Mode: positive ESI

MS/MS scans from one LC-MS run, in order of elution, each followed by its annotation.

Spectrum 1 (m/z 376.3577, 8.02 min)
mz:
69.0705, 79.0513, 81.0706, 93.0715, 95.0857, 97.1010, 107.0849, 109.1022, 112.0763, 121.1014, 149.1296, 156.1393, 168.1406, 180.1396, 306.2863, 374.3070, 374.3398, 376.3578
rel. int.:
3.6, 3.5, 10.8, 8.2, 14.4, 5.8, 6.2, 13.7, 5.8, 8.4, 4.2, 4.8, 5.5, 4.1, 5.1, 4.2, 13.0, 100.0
The ion is C25H46NO+. (p = 0.95).
Peak assignments: 69.0705: C5H9+; 81.0706: C6H9+; 95.0857: C7H11+; 97.1010: C7H13+; 107.0849: C8H11+; 109.1022: C8H13+; 112.0763: C6H10NO+; 121.1014: C9H13+; 156.1393: C9H18NO+; 376.3578: precursor

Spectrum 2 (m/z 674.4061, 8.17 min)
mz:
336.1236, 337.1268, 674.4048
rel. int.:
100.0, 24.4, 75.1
No confident match or formula.

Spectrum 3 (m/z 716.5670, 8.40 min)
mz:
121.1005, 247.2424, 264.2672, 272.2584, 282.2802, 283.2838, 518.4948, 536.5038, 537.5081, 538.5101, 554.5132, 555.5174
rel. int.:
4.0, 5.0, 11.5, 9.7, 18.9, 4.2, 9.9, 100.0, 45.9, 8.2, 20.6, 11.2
C40H78NO9+; most likely C40H77NO9 as [M+H]+. No structure assigned. Likely class: Sphingolipids. (p = 0.98).
Peak assignments: 121.1005: C9H13+; 247.2424: C18H31+; 272.2584: C16H34NO2+; 282.2802: C18H36NO+; 518.4948: C34H64NO2+; 536.5038: C34H66NO3+

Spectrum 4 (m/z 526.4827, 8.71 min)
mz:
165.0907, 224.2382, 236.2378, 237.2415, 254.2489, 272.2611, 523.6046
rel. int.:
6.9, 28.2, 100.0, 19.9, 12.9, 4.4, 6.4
The ion is C32H64NO4+. (p = 1.00).
Peak assignments: 165.0907: C10H13O2+; 224.2382: C15H30N+; 236.2378: C16H30N+; 254.2489: C16H32NO+

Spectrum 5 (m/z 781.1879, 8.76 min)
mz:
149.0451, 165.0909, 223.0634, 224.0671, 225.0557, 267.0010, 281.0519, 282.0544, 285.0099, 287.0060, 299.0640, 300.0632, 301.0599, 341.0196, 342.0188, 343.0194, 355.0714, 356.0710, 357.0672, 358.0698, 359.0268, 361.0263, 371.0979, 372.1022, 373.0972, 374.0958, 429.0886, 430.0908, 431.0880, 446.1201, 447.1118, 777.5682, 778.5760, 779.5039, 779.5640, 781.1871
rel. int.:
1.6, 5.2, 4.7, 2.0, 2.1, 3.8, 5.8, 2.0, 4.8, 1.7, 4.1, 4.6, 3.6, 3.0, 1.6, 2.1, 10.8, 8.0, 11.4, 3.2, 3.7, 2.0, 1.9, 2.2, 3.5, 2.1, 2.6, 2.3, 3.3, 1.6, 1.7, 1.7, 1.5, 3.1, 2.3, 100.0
Not annotated.
